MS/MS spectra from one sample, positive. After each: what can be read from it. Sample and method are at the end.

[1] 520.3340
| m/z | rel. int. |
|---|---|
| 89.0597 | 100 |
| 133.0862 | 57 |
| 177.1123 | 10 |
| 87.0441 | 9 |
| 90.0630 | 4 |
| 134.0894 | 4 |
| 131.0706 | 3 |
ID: undecaethylene glycol, C22H46O12, [M+NH4]+, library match (level 2). SMILES OCCOCCOCCOCCOCCOCCOCCOCCOCCOCCOCCO. Eluted at 160 s.
Annotated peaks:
  87.0441 C4H7O2+
  89.0597 C4H9O2+ (piece *CCOCCO)
  131.0706 C6H11O3+
  133.0862 C6H13O3+ (piece *CCOCCOCCO)
  177.1123 C8H17O4+ (piece *CCOCCOCCOCCO)

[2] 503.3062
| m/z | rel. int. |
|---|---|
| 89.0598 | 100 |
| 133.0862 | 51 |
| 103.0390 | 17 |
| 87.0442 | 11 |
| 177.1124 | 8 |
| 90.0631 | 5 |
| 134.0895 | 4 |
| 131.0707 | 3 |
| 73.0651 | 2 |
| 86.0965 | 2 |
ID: Level 2: undecaethylene glycol | C22H46O12 | [M+H]+ | OCCOCCOCCOCCOCCOCCOCCOCCOCCOCCOCCO. Eluted at 160 s.
Annotated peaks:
  87.0442 C4H7O2+
  89.0598 C4H9O2+ (piece *CCOCCO)
  131.0707 C6H11O3+
  133.0862 C6H13O3+ (piece *CCOCCOCCO)
  177.1124 C8H17O4+ (piece *CCOCCOCCOCCO)

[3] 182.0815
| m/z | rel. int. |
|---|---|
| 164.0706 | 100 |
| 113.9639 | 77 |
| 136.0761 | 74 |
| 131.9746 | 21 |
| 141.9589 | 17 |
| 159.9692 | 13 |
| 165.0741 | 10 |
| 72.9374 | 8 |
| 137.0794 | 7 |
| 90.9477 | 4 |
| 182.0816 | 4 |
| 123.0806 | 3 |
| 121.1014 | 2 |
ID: Ion C9H12NO3+, likely [M+H]+ of C9H11NO3; structure open. Eluted at 161 s.
Annotated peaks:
  136.0761 C8H10NO+ (CH2O2 lost)
  164.0706 C9H10NO2+ (H2O lost)
  182.0816 C9H12NO3+ (precursor)

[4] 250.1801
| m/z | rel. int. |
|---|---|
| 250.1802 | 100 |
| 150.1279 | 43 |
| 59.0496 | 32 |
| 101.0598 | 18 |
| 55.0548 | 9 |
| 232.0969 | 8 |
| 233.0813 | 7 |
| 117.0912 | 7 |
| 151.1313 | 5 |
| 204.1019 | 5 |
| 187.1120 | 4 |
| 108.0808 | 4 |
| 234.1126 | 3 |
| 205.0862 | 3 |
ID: The ion is C15H24NO2+. Eluted at 162 s.
Annotated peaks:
  55.0548 C4H7+ (C11H17NO2 lost)
  59.0496 C3H7O+ (C12H17NO lost)
  101.0598 C5H9O2+ (C10H15N lost)
  108.0808 C7H10N+ (C8H14O2 lost)
  117.0912 C6H13O2+ (C9H11N lost)
  150.1279 C10H16N+ (C5H8O2 lost)
  187.1120 C13H15O+ (C2H9NO lost)
  250.1802 C15H24NO2+ (precursor)

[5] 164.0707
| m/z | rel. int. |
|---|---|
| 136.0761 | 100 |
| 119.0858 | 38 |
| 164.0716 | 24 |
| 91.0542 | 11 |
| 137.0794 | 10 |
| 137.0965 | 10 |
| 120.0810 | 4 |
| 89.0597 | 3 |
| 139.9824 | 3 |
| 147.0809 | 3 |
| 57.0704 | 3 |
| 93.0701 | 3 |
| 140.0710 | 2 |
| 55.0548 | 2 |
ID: The ion is C9H10NO2+. Eluted at 162 s.
Annotated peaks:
  91.0542 C7H7+ (C2H3NO2 lost)
  120.0810 C8H10N+ (CO2 lost)
  136.0761 C8H10NO+ (CO lost)
  164.0716 C9H10NO2+ (precursor)
Candidates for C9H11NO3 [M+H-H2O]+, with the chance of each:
  Tyrosine, NC(Cc1ccc(O)cc1)C(=O)O, p=15%
  2-(2-imino-6-oxocyclohexylidene)propanoic acid, CC(C(=O)O)=C1C(=N)CCCC1=O, p=5%
  CC(=O)c1c(CO)cnc(C)c1O, p=4%
  3-Hydroxyphenylalanine, NC(Cc1cccc(O)c1)C(=O)O, p=3%
  something else, p=73%

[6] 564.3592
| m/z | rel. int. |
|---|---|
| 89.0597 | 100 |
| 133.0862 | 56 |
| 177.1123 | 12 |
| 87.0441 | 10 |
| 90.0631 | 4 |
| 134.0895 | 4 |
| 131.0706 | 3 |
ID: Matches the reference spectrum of dodecaethylene glycol. Formula C24H50O13, ion [M+NH4]+, structure C(COCCO)OCCOCCOCCOCCOCCOCCOCCOCCOCCOCCO. Eluted at 164 s.
Annotated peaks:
  87.0441 C4H7O2+
  89.0597 C4H9O2+ (piece *CCOCCO)
  131.0706 C6H11O3+
  133.0862 C6H13O3+ (piece *CCOCCOCCO)
  177.1123 C8H17O4+ (piece *CCOCCOCCOCCO)

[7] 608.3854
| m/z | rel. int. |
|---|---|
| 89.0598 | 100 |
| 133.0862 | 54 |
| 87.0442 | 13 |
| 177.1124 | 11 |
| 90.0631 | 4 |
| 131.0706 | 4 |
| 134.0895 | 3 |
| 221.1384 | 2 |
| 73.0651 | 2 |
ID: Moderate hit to HO-PEG13-OH, O(CCO)CCOCCOCCOCCOCCOCCOCCOCCOCCOCCOCCOCCO; C26H54O14 as [M+NH4]+. The formula is firmer than the structure. Eluted at 168 s.
Annotated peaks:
  73.0651 C4H9O+
  87.0442 C4H7O2+
  89.0598 C4H9O2+
  133.0862 C6H13O3+
  177.1124 C8H17O4+
  221.1384 C10H21O5+

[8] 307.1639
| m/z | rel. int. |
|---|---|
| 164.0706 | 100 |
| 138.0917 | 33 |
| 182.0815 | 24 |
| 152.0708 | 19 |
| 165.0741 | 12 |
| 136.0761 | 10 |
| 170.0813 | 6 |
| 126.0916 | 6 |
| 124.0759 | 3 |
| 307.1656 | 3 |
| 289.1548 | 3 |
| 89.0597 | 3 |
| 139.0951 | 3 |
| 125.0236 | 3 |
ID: The ion is C16H23N2O4+. Eluted at 169 s.
Annotated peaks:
  126.0916 C7H12NO+ (C9H11NO3 lost)
  136.0761 C8H10NO+ (C8H13NO3 lost)
  138.0917 C8H12NO+ (C8H11NO3 lost)
  152.0708 C8H10NO2+ (C8H13NO2 lost)
  164.0706 C9H10NO2+ (C7H13NO2 lost)
  170.0813 C8H12NO3+ (C8H11NO lost)
  182.0815 C9H12NO3+ (C7H11NO lost)
  307.1656 C16H23N2O4+ (precursor)

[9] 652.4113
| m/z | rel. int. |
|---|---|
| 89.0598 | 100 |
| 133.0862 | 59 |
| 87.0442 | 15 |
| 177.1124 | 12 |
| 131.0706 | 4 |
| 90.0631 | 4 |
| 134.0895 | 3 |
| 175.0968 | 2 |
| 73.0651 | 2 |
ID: [M+NH4]+ of C28H58O15. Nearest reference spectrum HO-PEG14-OH, OCCOCCOCCOCCOCCOCCOCCOCCOCCOCCOCCOCCOCCOCCO; the fit is partial, so an isomer is as likely. Eluted at 171 s.
Annotated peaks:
  73.0651 C4H9O+
  87.0442 C4H7O2+
  89.0598 C4H9O2+
  131.0706 C6H11O3+
  133.0862 C6H13O3+
  175.0968 C8H15O4+
  177.1124 C8H17O4+

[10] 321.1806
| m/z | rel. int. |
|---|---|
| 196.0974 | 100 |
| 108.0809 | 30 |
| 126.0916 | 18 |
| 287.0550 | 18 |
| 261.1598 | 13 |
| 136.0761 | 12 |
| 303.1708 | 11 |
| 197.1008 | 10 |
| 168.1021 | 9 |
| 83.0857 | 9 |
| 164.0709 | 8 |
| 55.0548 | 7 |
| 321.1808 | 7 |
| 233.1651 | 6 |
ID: Ion formula probably C17H25N2O4+. Eluted at 173 s.
Annotated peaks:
  55.0548 C4H7+
  83.0857 C6H11+
  108.0809 C7H10N+
  126.0916 C7H12NO+ (C10H13NO3 lost)
  136.0761 C8H10NO+ (C9H15NO3 lost)
  164.0709 C9H10NO2+ (C8H15NO2 lost)
  168.1021 C9H14NO2+ (C8H11NO2 lost)
  196.0974 C10H14NO3+ (C7H11NO lost)
  233.1651 C14H21N2O+ (C3H4O3 lost)
  261.1598 C15H21N2O2+ (C2H4O2 lost)
  303.1708 C17H23N2O3+ (H2O lost)
  321.1808 C17H25N2O4+ (precursor)

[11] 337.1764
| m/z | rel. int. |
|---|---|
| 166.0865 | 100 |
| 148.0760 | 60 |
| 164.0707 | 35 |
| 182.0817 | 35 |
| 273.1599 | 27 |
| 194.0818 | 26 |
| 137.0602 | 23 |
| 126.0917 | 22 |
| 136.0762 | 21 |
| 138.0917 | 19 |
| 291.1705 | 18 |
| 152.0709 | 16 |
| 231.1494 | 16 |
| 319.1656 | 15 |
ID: Ion C17H25N2O5+, likely [M+H]+ of C17H24N2O5; structure open. Eluted at 179 s.
Annotated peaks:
  126.0917 C7H12NO+
  136.0762 C8H10NO+
  137.0602 C8H9O2+
  138.0917 C8H12NO+ (C9H13NO4 lost)
  148.0760 C9H10NO+ (C8H15NO4 lost)
  152.0709 C8H10NO2+ (C9H15NO3 lost)
  164.0707 C9H10NO2+ (C8H15NO3 lost)
  166.0865 C9H12NO2+ (C8H13NO3 lost)
  182.0817 C9H12NO3+ (C8H13NO2 lost)
  194.0818 C10H12NO3+ (C7H13NO2 lost)
  231.1494 C14H19N2O+ (C3H6O4 lost)
  273.1599 C16H21N2O2+ (CH2O2 + H2O lost)
  291.1705 C16H23N2O3+ (CH2O2 lost)
  319.1656 C17H23N2O4+ (H2O lost)

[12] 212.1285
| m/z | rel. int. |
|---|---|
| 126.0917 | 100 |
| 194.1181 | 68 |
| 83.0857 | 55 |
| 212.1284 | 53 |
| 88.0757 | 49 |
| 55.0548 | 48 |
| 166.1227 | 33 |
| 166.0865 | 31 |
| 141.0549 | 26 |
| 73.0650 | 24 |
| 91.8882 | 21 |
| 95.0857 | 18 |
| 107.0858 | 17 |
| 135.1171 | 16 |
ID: The ion is C11H18NO3+. Eluted at 183 s.
Annotated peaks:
  55.0548 C4H7+ (C7H11NO3 lost)
  73.0650 C4H9O+ (C7H9NO2 lost)
  83.0857 C6H11+ (C5H7NO3 lost)
  95.0857 C7H11+ (C4H7NO3 lost)
  107.0858 C8H11+ (C3H7NO3 lost)
  135.1171 C10H15+ (CH3NO3 lost)
  141.0549 C7H9O3+ (C4H9N lost)
  166.0865 C9H12NO2+ (C2H6O lost)
  166.1227 C10H16NO+ (CH2O2 lost)
  194.1181 C11H16NO2+ (H2O lost)
  212.1284 C11H18NO3+ (precursor)

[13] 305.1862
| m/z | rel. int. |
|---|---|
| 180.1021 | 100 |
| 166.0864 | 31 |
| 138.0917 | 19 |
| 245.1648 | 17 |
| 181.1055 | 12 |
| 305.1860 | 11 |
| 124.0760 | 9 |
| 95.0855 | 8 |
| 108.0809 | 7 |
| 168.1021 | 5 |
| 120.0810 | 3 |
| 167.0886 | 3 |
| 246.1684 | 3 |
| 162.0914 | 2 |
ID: The ion is C17H25N2O3+. Eluted at 185 s.
Annotated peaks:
  95.0855 C7H11+
  108.0809 C7H10N+ (C10H15NO3 lost)
  124.0760 C7H10NO+ (C10H15NO2 lost)
  138.0917 C8H12NO+ (C9H13NO2 lost)
  166.0864 C9H12NO2+ (C8H13NO lost)
  168.1021 C9H14NO2+ (C8H11NO lost)
  180.1021 C10H14NO2+ (C7H11NO lost)
  245.1648 C15H21N2O+ (C2H4O2 lost)
  305.1860 C17H25N2O3+ (precursor)

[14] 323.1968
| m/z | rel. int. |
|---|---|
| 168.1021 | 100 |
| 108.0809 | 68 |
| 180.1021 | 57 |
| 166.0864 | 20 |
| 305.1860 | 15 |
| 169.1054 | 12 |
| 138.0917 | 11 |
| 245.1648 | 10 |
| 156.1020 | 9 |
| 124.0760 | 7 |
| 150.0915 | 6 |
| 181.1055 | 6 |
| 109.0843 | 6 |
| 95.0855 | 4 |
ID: Ion formula probably C17H27N2O4+. Eluted at 185 s.
Annotated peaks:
  108.0809 C7H10N+
  124.0760 C7H10NO+ (C10H17NO3 lost)
  138.0917 C8H12NO+ (C9H15NO3 lost)
  150.0915 C9H12NO+ (C8H15NO3 lost)
  156.1020 C8H14NO2+ (C9H13NO2 lost)
  166.0864 C9H12NO2+ (C8H15NO2 lost)
  168.1021 C9H14NO2+ (C8H13NO2 lost)
  180.1021 C10H14NO2+ (C7H13NO2 lost)
  245.1648 C15H21N2O+ (C2H6O3 lost)
  305.1860 C17H25N2O3+ (H2O lost)

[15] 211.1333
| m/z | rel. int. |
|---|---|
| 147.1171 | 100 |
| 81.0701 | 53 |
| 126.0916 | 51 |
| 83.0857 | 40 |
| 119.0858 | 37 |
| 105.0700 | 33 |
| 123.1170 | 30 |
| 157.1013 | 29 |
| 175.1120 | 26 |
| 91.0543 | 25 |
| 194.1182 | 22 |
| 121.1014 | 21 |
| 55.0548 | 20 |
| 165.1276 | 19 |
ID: The ion is C12H19O3+. Eluted at 186 s.
Annotated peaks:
  55.0548 C4H7+ (C8H12O3 lost)
  81.0701 C6H9+ (C6H10O3 lost)
  83.0857 C6H11+ (C6H8O3 lost)
  91.0543 C7H7+ (C5H12O3 lost)
  105.0700 C8H9+ (C4H10O3 lost)
  119.0858 C9H11+ (C3H8O3 lost)
  121.1014 C9H13+ (C3H6O3 lost)
  123.1170 C9H15+ (C3H4O3 lost)
  147.1171 C11H15+ (CH2O2 + H2O lost)
  157.1013 C12H13+ (3 H2O lost)
  165.1276 C11H17O+ (CH2O2 lost)
  175.1120 C12H15O+ (2 H2O lost)

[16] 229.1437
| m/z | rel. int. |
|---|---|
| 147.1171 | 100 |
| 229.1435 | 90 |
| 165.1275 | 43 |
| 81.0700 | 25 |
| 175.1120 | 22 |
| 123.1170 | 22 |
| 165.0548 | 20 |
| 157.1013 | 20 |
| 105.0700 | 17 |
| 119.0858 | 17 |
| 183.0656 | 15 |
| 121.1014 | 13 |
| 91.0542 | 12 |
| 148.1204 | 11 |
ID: Level 3: C12H20O4 | [M+H]+ | FA 12:2;O2 or isomer. Eluted at 186 s.
Annotated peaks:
  81.0700 C6H9+ (C6H12O4 lost)
  91.0542 C7H7+ (C5H14O4 lost)
  105.0700 C8H9+ (C4H12O4 lost)
  119.0858 C9H11+ (C3H10O4 lost)
  121.1014 C9H13+ (C3H8O4 lost)
  123.1170 C9H15+ (C3H6O4 lost)
  147.1171 C11H15+ (CH6O4 lost)
  157.1013 C12H13+ (H8O4 lost)
  165.1275 C11H17O+ (CH2O2 + H2O lost)
  175.1120 C12H15O+ (3 H2O lost)
  229.1435 C12H21O4+ (precursor)

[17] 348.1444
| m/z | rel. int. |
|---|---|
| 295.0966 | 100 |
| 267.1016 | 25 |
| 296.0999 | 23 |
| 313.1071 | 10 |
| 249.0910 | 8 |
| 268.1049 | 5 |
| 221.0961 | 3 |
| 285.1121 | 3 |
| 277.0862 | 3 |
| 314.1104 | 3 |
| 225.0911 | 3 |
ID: The ion is C18H22NO6+. Eluted at 190 s.
Annotated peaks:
  249.0910 C17H13O2+ (CH9NO4 lost)
  267.1016 C17H15O3+ (CH7NO3 lost)
  295.0966 C18H15O4+ (2 H2O + NH3 lost)
  313.1071 C18H17O5+ (H2O + NH3 lost)

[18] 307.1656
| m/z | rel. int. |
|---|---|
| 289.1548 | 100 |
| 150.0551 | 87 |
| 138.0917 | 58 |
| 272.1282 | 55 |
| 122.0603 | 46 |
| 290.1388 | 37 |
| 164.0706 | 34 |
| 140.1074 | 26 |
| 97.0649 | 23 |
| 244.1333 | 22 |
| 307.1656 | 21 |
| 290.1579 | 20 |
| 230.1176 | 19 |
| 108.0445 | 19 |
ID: The ion is C16H23N2O4+. Eluted at 192 s.
Annotated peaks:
  97.0649 C6H9O+
  108.0445 C6H6NO+ (C10H17NO3 lost)
  122.0603 C7H8NO+ (C9H15NO3 lost)
  138.0917 C8H12NO+ (C8H11NO3 lost)
  140.1074 C8H14NO+ (C8H9NO3 lost)
  150.0551 C8H8NO2+ (C8H15NO2 lost)
  164.0706 C9H10NO2+ (C7H13NO2 lost)
  230.1176 C14H16NO2+ (C2H7NO2 lost)
  244.1333 C15H18NO2+ (CH5NO2 lost)
  272.1282 C16H18NO3+ (H2O + NH3 lost)
  289.1548 C16H21N2O3+ (H2O lost)
  290.1388 C16H20NO4+ (NH3 lost)
  307.1656 C16H23N2O4+ (precursor)

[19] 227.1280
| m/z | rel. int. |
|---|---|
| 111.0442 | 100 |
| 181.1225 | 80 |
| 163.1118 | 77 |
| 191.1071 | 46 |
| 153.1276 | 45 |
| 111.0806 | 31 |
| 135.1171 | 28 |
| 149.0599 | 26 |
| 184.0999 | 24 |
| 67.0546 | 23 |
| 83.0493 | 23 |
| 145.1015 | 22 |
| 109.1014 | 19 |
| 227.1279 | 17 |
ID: The ion is C12H19O4+. Possibly formed in the source. Eluted at 194 s.
Annotated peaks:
  67.0546 C5H7+ (C7H12O4 lost)
  83.0493 C5H7O+ (C7H12O3 lost)
  109.1014 C8H13+ (C4H6O4 lost)
  111.0442 C6H7O2+ (C6H12O2 lost)
  111.0806 C7H11O+ (C5H8O3 lost)
  135.1171 C10H15+ (C2H4O4 lost)
  145.1015 C11H13+ (CH6O4 lost)
  149.0599 C9H9O2+ (C3H10O2 lost)
  153.1276 C10H17O+ (C2H2O3 lost)
  163.1118 C11H15O+ (CH2O2 + H2O lost)
  181.1225 C11H17O2+ (CH2O2 lost)
  191.1071 C12H15O2+ (2 H2O lost)
  227.1279 C12H19O4+ (precursor)

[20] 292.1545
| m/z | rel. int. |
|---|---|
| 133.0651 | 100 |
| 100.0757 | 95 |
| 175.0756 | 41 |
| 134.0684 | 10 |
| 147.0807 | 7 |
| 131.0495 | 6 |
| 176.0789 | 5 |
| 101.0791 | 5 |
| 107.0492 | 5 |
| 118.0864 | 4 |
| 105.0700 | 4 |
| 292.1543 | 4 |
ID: The ion is C16H22NO4+. Eluted at 194 s.
Annotated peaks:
  100.0757 C5H10NO+ (C11H12O3 lost)
  107.0492 C7H7O+ (C9H15NO3 lost)
  118.0864 C5H12NO2+ (C11H10O2 lost)
  131.0495 C9H7O+ (C7H15NO3 lost)
  133.0651 C9H9O+ (C7H13NO3 lost)
  147.0807 C10H11O+ (C6H11NO3 lost)
  175.0756 C11H11O2+ (C5H11NO2 lost)
  292.1543 C16H22NO4+ (precursor)

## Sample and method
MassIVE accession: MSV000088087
